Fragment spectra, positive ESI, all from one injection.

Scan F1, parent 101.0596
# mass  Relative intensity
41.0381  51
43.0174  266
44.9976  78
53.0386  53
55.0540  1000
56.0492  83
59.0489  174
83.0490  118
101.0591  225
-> Likely formula C5H8O2 ([M+H]+, ion C5H9O2+).
Chance of each structure for C5H8O2 [M+H]+: 5-valerolactone, O=C1CCCCO1: 0.42 | Gamma-Valerolactone, CC1CCC(=O)O1: 0.05 | other: 0.53
Peak assignments: 101.0591 C5H9O2+ (precursor) | 83.0490 C5H7O+ (loss of H2O) | 59.0489 C3H7O+ (loss of C2H2O) | 55.0540 C4H7+ (loss of CH2O2) | 53.0386 C4H5+ (loss of CH4O2) | 44.9976 CHO2+ (loss of C4H8) | 43.0174 C2H3O+ (loss of C3H6O) | 41.0381 C3H5+ (loss of C2H4O2)

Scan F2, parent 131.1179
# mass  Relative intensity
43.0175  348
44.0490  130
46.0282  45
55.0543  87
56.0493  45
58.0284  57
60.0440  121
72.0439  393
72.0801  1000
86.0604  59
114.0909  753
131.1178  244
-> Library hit: N-acetylputrescine; C6H14N2O; [M+H]+; CC(=O)NCCCCN. Class: Organic acids and derivatives / Carboximidic acids and derivatives.
Peak assignments: 131.1178 C6H15N2O+ (precursor) | 114.0909 C6H12NO+ (loss of NH3) | 72.0801 C4H10N+ (piece *CCCCN) | 72.0439 C3H6NO+ (loss of C3H9N) | 60.0440 C2H6NO+ (loss of C4H9N) | 55.0543 C4H7+ (loss of C2H8N2O) | 43.0175 C2H3O+ (loss of C4H12N2)

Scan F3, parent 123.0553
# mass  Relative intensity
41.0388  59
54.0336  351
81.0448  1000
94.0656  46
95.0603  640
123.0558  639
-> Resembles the [M+H-H2O]+ spectrum of 3-(1H-imidazol-4-yl)-2-methylpropanoic acid (CC(Cc1cnc[nH]1)C(=O)O, m/z 137.0709); the precursor differs by -CH2. (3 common, 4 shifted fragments) That gives C6H7N2O+. The scaffold is a hypothesis.
Peak assignments: 123.0558 C6H7N2O+ (precursor) | 95.0603 C5H7N2+ (loss of CO) | 81.0448 C4H5N2+ (loss of C2H2O) | 54.0336 C3H4N+ (loss of C3H3NO) | 41.0388 C3H5+ (loss of C3H2N2O)

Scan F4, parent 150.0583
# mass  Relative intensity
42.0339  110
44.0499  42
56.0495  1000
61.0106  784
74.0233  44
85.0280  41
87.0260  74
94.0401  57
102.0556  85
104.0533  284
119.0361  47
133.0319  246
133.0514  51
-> Level 2: Methionine | C5H11NO2S | [M+H]+ | CSCCC(N)C(=O)O. Class: Carboxylic acids and derivatives.
Peak assignments: 133.0319 C5H9O2S+ (loss of NH3) | 104.0533 C4H10NS+ (loss of CH2O2) | 102.0556 C4H8NO2+ (loss of CH4S) | 87.0260 C4H7S+ (loss of CH5NO2) | 85.0280 C4H5O2+ (loss of CH7NS) | 74.0233 C2H4NO2+ (loss of C3H8S) | 61.0106 C2H5S+ (loss of C3H7NO2) | 56.0495 C3H6N+ (loss of C2H6O2S) | 44.0499 C2H6N+ (loss of C3H6O2S)

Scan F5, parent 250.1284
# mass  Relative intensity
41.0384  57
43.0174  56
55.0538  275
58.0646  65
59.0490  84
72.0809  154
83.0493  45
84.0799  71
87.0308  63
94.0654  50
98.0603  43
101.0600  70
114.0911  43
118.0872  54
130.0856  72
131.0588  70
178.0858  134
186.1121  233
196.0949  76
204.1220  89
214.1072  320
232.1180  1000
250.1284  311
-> Likely formula C10H19NO6 ([M+H]+, ion C10H20NO6+).
Chance of each structure for C10H19NO6 [M+H]+: CC(C)C(NCC1(O)OCC(O)C1O)C(=O)O (in silico): 0.12 | CC(C)C(NCC(=O)C(O)C(O)CO)C(=O)O: 0.08 | other: 0.80
Peak assignments: 250.1284 C10H20NO6+ (precursor) | 232.1180 C10H18NO5+ (loss of H2O) | 214.1072 C10H16NO4+ (loss of 2 H2O) | 186.1121 C9H16NO3+ (loss of CH2O2 + H2O) | 178.0858 C10H12NO2+ (loss of H8O4) | 130.0856 C6H12NO2+ (loss of C4H8O4) | 118.0872 C5H12NO2+ (loss of C5H8O4) | 114.0911 C6H12NO+ (loss of C4H8O5) | 101.0600 C5H9O2+ (loss of C5H11NO4) | 98.0603 C5H8NO+ (loss of C5H12O5) | 94.0654 C6H8N+ (loss of C4H12O6) | 84.0799 C5H10N+ (loss of C5H10O6) | 83.0493 C5H7O+ (loss of C5H13NO5) | 72.0809 C4H10N+ (loss of C6H10O6) | 59.0490 C3H7O+ (loss of C7H13NO5) | 58.0646 C3H8N+ (loss of C7H12O6) | 55.0538 C4H7+ (loss of C6H13NO6) | 43.0174 C2H3O+ | 41.0384 C3H5+

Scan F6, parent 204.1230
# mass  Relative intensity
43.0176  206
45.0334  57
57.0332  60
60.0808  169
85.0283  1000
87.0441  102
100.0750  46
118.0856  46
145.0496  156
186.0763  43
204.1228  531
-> C9H18NO4, seen as [M]+. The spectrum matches Acetylcarnitine, CC(=O)OC(CC(=O)O)C[N+](C)(C)C (MSI level 2). (Fatty Acyls).
Peak assignments: 204.1228 C9H18NO4+ (precursor) | 145.0496 C6H9O4+ (piece *CC(CC(=O)O)OC(C)=O) | 85.0283 C4H5O2+ acylcarnitine marker | 60.0808 C3H10N+ protonated trimethylamine | 57.0332 C3H5O+ (loss of C6H13NO3) | 43.0176 C2H3O+ (loss of C7H15NO3)

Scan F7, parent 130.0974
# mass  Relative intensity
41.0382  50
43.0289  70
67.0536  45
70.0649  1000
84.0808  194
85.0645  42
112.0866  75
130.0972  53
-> Likely formula C5H11N3O ([M+H]+, ion C5H12N3O+).
Chance of each structure for C5H11N3O [M+H]+: 4-guanidinobutanal, N=C(N)NCCCC=O: 0.30 | 2-hydroxypyrrolidine-1-carboximidamide, N=C(N)N1CCCC1O: 0.15 | other: 0.55
Peak assignments: 130.0972 C5H12N3O+ (precursor) | 112.0866 C5H10N3+ (loss of H2O) | 70.0649 C4H8N+ (loss of CH4N2O) | 41.0382 C3H5+ (loss of C2H7N3O)

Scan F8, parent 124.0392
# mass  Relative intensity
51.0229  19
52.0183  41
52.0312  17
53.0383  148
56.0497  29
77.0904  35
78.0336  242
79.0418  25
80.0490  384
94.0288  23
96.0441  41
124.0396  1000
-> nicotinic acid, C6H5NO2, [M+H]+, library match (level 2). SMILES O=C(O)c1cccnc1 Ambiguous: Isonicotinic acid (O=C(O)c1ccncc1) fits too. Compound class: Organoheterocyclic compounds / Pyridines and derivatives.
Peak assignments: 124.0396 C6H6NO2+ (precursor) | 80.0490 C5H6N+ (loss of CO2) | 78.0336 C5H4N+ (loss of CH2O2) | 53.0383 C4H5+ (loss of C2HNO2) | 52.0183 C3H2N+ (loss of C3H4O2) | 51.0229 C4H3+ (loss of C2H3NO2)

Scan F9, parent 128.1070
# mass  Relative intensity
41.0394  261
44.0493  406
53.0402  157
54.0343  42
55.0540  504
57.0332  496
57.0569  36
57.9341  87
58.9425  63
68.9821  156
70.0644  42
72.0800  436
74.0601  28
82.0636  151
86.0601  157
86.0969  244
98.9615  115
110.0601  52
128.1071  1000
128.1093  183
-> Likely formula C7H13NO ([M+H]+, ion C7H14NO+).
Peak assignments: 128.1071 C7H14NO+ (precursor) | 86.0969 C5H12N+ (loss of C2H2O) | 86.0601 C4H8NO+ (loss of C3H6) | 74.0601 C3H8NO+ (loss of C4H6) | 72.0800 C4H10N+ (loss of C3H4O) | 70.0644 C4H8N+ (loss of C3H6O) | 57.0332 C3H5O+ (loss of C4H9N) | 55.0540 C4H7+ (loss of C3H7NO) | 54.0343 C3H4N+ (loss of C4H10O) | 44.0493 C2H6N+ (loss of C5H8O) | 41.0394 C3H5+ (loss of C4H9NO)

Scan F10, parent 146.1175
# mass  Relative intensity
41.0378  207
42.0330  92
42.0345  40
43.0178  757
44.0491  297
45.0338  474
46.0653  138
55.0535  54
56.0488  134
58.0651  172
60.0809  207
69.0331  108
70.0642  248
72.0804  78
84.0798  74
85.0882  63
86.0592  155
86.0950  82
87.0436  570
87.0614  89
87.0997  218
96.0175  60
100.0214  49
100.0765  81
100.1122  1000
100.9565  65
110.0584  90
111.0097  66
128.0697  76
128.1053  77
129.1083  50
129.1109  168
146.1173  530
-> Ion formula C7H16NO2+; adduct and structure open.
Peak assignments: 146.1173 C7H16NO2+ (precursor) | 100.1122 C6H14N+ (loss of CH2O2) | 100.0765 C5H10NO+ (loss of C2H6O) | 87.0436 C4H7O2+ (loss of C3H9N) | 86.0592 C4H8NO+ (loss of C3H8O) | 72.0804 C4H10N+ (loss of C3H6O2) | 70.0642 C4H8N+ (loss of C3H8O2) | 69.0331 C4H5O+ (loss of C3H11NO) | 60.0809 C3H10N+ (loss of C4H6O2) | 58.0651 C3H8N+ (loss of C4H8O2) | 56.0488 C3H6N+ (loss of C4H10O2) | 55.0535 C4H7+ (loss of C3H9NO2) | 46.0653 C2H8N+ (loss of C5H8O2) | 45.0338 C2H5O+ (loss of C5H11NO) | 44.0491 C2H6N+ (loss of C5H10O2) | 43.0178 C2H3O+ (loss of C5H13NO) | 42.0345 C2H4N+ (loss of C5H12O2) | 42.0330 C2H4N+ (loss of C5H12O2) | 41.0378 C3H5+ (loss of C4H11NO2)

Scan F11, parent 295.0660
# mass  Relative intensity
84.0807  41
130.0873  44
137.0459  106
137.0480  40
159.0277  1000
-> Not annotated.

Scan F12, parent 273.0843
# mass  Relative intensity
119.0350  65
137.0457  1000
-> Ion formula C10H9N8O2+; adduct and structure open. Class: Imidazopyrimidines.
Peak assignments: 137.0457 C5H5N4O+ (loss of C5H4N4O) | 119.0350 C5H3N4+ (loss of C5H6N4O2)

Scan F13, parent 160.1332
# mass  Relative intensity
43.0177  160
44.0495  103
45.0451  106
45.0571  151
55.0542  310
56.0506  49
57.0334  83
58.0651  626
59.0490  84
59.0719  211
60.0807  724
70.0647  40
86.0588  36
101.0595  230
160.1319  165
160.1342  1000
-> Ion formula C8H18NO2+; adduct and structure open. Class: Carboxylic acids and derivatives.
Peak assignments: 160.1342 C8H18NO2+ (precursor) | 160.1319 C8H18NO2+ (precursor) | 101.0595 C5H9O2+ (loss of C3H9N) | 70.0647 C4H8N+ (loss of C4H10O2) | 60.0807 C3H10N+ (loss of C5H8O2) | 59.0490 C3H7O+ (loss of C5H11NO) | 58.0651 C3H8N+ (loss of C5H10O2) | 57.0334 C3H5O+ (loss of C5H13NO) | 55.0542 C4H7+ (loss of C4H11NO2) | 44.0495 C2H6N+ (loss of C6H12O2) | 43.0177 C2H3O+ (loss of C6H15NO)

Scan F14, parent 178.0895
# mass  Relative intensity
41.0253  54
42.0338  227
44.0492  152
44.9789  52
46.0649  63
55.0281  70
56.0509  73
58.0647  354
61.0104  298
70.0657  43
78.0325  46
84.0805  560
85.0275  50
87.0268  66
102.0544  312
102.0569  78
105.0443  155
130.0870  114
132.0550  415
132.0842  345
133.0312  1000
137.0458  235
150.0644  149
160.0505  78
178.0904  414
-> Likely formula C7H15NO2S ([M+H]+, ion C7H16NO2S+). Class: Carboxylic acids and derivatives.
Peak assignments: 178.0904 C7H16NO2S+ (precursor) | 133.0312 C5H9O2S+ (loss of C2H7N) | 132.0842 C6H14NS+ (loss of CH2O2) | 130.0870 C6H12NO2+ (loss of CH4S) | 102.0544 C4H8NO2+ (loss of C3H8S) | 87.0268 C4H7S+ (loss of C3H9NO2) | 85.0275 C4H5O2+ (loss of C3H11NS) | 84.0805 C5H10N+ (loss of C2H6O2S) | 70.0657 C4H8N+ (loss of C3H8O2S) | 61.0104 C2H5S+ (loss of C5H11NO2) | 58.0647 C3H8N+ (loss of C4H8O2S) | 46.0649 C2H8N+ (loss of C5H8O2S) | 44.9789 CHS+ (loss of C6H15NO2) | 44.0492 C2H6N+ (loss of C5H10O2S) | 42.0338 C2H4N+ (loss of C5H12O2S)

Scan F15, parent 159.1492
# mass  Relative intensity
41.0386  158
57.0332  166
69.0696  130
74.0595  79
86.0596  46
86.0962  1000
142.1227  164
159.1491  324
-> [M+H]+ of C3:0 Cadaverine (C8H18N2O); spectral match. CCC(=O)NCCCCCN.
Peak assignments: 159.1491 C8H19N2O+ (precursor) | 142.1227 C8H16NO+ (loss of NH3) | 86.0962 C5H12N+ (piece *CCCCCN) | 86.0596 C4H8NO+ (piece *CNC(=O)CC) | 74.0595 C3H8NO+ (loss of C5H11N) | 69.0696 C5H9+ (loss of C3H10N2O) | 57.0332 C3H5O+ (loss of C5H14N2)

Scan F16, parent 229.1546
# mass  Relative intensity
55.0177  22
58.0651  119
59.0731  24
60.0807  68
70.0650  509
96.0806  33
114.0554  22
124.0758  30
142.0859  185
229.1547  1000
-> Ion formula C11H21N2O3+; adduct and structure open. Class: Carboxylic acids and derivatives.
Chance of each structure for C11H20N2O3 [M]+: Tmap, CC(C(=O)N1CCCC1C(=O)[O-])[N+](C)(C)C: 0.30 | other: 0.70
Peak assignments: 229.1547 C11H21N2O3+ (precursor) | 142.0859 C7H12NO2+ (loss of C4H9NO) | 124.0758 C7H10NO+ (loss of C4H11NO2) | 114.0554 C5H8NO2+ (loss of C6H13NO) | 96.0806 C6H10N+ (loss of C5H11NO3) | 70.0650 C4H8N+ (loss of C7H13NO3) | 60.0807 C3H10N+ (loss of C8H11NO3) | 58.0651 C3H8N+ (loss of C8H13NO3) | 55.0177 C3H3O+ (loss of C8H18N2O2)

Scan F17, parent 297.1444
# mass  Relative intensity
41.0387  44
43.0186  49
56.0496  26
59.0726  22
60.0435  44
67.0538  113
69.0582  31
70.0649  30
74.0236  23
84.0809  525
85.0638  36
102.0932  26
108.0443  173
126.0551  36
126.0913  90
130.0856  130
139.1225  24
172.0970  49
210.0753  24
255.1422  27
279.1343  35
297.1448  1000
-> Ion formula C14H21N2O5+; adduct and structure open. Class: Carboxylic acids and derivatives.
Chance of each structure: CC(=O)NC(CCCC[n+]1ccc(CO)c(O)c1)C(=O)O as [M]+: 0.10 | CC(=O)NC(CCCC[n+]1cc(O)cc(CO)c1)C(=O)O as [M]+: 0.08 | CC(=O)NC(CCCC[n+]1cc([O-])ccc1CO)C(=O)O as [M]+: 0.07 | other: 0.75
Peak assignments: 297.1448 C14H21N2O5+ (precursor) | 279.1343 C14H19N2O4+ (loss of H2O) | 210.0753 C10H12NO4+ (loss of C4H9NO) | 172.0970 C8H14NO3+ (loss of C6H7NO2) | 139.1225 C8H15N2+ (loss of C6H6O5) | 130.0856 C6H12NO2+ (loss of C8H9NO3) | 126.0913 C7H12NO+ (loss of C7H9NO4) | 126.0551 C6H8NO2+ (loss of C8H13NO3) | 108.0443 C6H6NO+ (loss of C8H15NO4) | 84.0809 C5H10N+ | 74.0236 C2H4NO2+ | 70.0649 C4H8N+ | 67.0538 C5H7+ | 60.0435 C2H6NO+ | 56.0496 C3H6N+ | 43.0186 C2H3O+ | 41.0387 C3H5+

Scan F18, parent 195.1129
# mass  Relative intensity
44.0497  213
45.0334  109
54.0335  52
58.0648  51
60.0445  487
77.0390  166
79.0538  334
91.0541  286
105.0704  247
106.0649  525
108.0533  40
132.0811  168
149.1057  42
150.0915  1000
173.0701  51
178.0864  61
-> Likely formula C10H14N2O2 ([M+H]+, ion C10H15N2O2+).
Chance of each structure for C10H14N2O2 [M+H]+: 2-amino-N-(2-hydroxyethyl)-2-phenylacetamide, NC(C(=O)NCCO)c1ccccc1 (in silico): 0.20 | other: 0.80
Peak assignments: 178.0864 C10H12NO2+ (loss of NH3) | 150.0915 C9H12NO+ (loss of CH3NO) | 132.0811 C9H10N+ (loss of CH5NO2) | 106.0649 C7H8N+ (loss of C3H7NO2) | 105.0704 C8H9+ (loss of C2H6N2O2) | 91.0541 C7H7+ (loss of C3H8N2O2) | 79.0538 C6H7+ (loss of C4H8N2O2) | 77.0390 C6H5+ (loss of C4H10N2O2) | 60.0445 C2H6NO+ (loss of C8H9NO) | 58.0648 C3H8N+ (loss of C7H7NO2) | 54.0335 C3H4N+ (loss of C7H11NO2) | 45.0334 C2H5O+ (loss of C8H10N2O) | 44.0497 C2H6N+ (loss of C8H9NO2)
